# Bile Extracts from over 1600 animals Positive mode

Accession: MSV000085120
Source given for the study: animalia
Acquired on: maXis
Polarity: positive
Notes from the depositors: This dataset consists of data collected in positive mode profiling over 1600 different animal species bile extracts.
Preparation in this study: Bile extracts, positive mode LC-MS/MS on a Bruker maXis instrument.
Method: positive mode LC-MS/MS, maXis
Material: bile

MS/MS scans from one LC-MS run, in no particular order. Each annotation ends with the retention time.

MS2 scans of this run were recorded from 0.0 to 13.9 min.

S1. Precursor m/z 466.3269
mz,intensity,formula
98.982,49,
155.004,32,
294.249,49,
294.313,999,C20H40N+
295.268,40,
295.315,170,
296.327,32,
312.271,42,C22H34N+
312.325,306,C20H42NO+
313.326,81,
392.294,54,C20H43NO4P+ loss of C3H6O2
393.297,24,
448.320,35,
466.320,68,
ID: Ion C23H49NO6P+, likely [M+H]+ of C23H48NO6P; structure open. (p = 0.97). Retention time: 396 s.
Structure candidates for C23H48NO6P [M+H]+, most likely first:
  CCCCCCCCC=CCCCCCCCCNCCOP(=O)(O)OCC(O)CO (in silico), p=9%
  not listed, p=91%

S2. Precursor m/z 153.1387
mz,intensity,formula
96.082,42,C6H10N+ loss of C3H7N
98.077,25,
111.082,53,
122.099,27,
125.106,102,C7H13N2+ loss of C2H4
153.139,999,C9H17N2+ (precursor)
ID: The ion is C9H17N2+. Class: Azepanes. (p = 0.99). Retention time: 523 s.

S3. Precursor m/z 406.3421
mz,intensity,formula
95.048,52,
96.062,41,
176.053,34,
211.132,29,
237.125,32,
268.300,51,C18H38N+
332.319,36,
333.323,999,C22H41N2+ loss of C2H3NO2
334.329,178,
345.310,31,
351.121,32,
360.339,517,C23H42N3+ loss of CH2O2
361.276,36,
361.346,141,
362.349,234,C23H44N3+ loss of CO2
363.359,110,
389.319,38,
406.343,505,C24H44N3O2+ (precursor)
ID: Ion C24H44N3O2+, likely [M+H]+ of C24H43N3O2; structure open. (p = 0.95). Retention time: 334 s.

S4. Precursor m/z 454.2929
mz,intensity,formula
155.007,40,
249.179,45,
255.115,40,
257.241,35,
282.273,182,
283.275,37,
313.205,41,
313.272,999,C19H37O3+
314.278,146,
370.669,36,
393.243,48,C19H38O6P+ loss of C2H7NO
ID: Fragments are those of a lysophosphatidylethanolamine. Mass fits LPE 16:0, C21H44NO7P, as [M+H]+. Retention time: 353 s.

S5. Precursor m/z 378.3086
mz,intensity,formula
95.059,126,C5H7N2+
109.072,40,
110.072,54,C5H8N3+
175.958,38,
240.268,44,C16H34N+
303.276,48,
305.236,92,
305.292,999,C20H37N2+ loss of C2H3NO2
306.290,230,C19H36N3+ loss of C3H4O2
331.200,39,
332.303,503,C21H38N3+ loss of CH2O2
333.286,77,
333.311,191,
334.249,37,
334.322,244,C21H40N3+ loss of CO2
335.323,41,
343.295,40,
378.313,454,C22H40N3O2+ (precursor)
ID: Ion C22H40N3O2+, likely [M+H]+ of C22H39N3O2; structure open. (p = 0.93). Retention time: 304 s.
Structure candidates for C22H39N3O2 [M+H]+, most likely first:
  CCCCCCCCCCCCCCCC1NC(C(=O)O)Cc2[nH]cnc21 (in silico), p=19%
  not listed, p=81%

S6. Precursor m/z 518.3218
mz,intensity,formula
104.074,30,
104.106,431,C5H14NO+
105.111,42,
109.100,23,
146.939,24,
146.981,240,C2H5NaO4P+
164.992,42,C2H7NaO5P+
176.984,20,
313.272,298,C19H37O3+
314.281,86,
415.217,49,
459.246,999,C21H41NaO7P+ loss of C3H9N
460.158,27,
460.251,244,
461.262,43,C21H43NaO7P+ loss of C3H7N
ID: Lipid LPC 16:0 (C24H50NO7P, [M+Na]+); chains and positions are not fixed. (p = 0.95). Retention time: 355 s.

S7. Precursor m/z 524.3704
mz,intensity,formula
104.077,20,
104.108,243,C5H14NO+
125.000,22,
155.008,76,
173.015,37,
184.072,999,C5H15NO4P+
185.076,40,
199.038,21,
241.072,42,
258.116,28,
341.297,180,
342.306,63,
354.299,65,C21H40NO3+
355.285,22,
506.364,47,C26H53NO6P+ loss of H2O
524.368,47,C26H55NO7P+ (precursor)
ID: Level 3: LPC 18:0 | C26H54NO7P | [M+H]+. Retention time: 393 s.

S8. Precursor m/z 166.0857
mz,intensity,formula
102.045,23,
103.054,727,C8H7+ loss of CH5NO2
104.037,25,
104.057,59,
104.073,30,
107.052,27,
120.080,999,C8H10N+ phenylalanine immonium
121.055,24,
121.083,104,
ID: Best structure, with high confidence: Phenylalanine, NC(Cc1ccccc1)C(=O)O (C9H11NO2, [M+H]+). (p = 0.92). Retention time: 29 s.
Structure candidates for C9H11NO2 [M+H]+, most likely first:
  Phenylalanine, NC(Cc1ccccc1)C(=O)O, p=92%
  not listed, p=8%

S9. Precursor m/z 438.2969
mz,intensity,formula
98.977,26,
136.018,24,
140.062,23,
155.010,45,C3H8O5P+
266.284,999,C18H36N+
267.286,240,
268.288,28,
284.295,260,C18H38NO+
285.289,43,
323.114,24,
364.228,28,
364.267,40,
365.265,31,
420.271,31,
420.290,42,C21H43NO5P+ loss of H2O
ID: Ion C21H45NO6P+, likely [M+H]+ of C21H44NO6P; structure open. (p = 0.97). Retention time: 364 s.
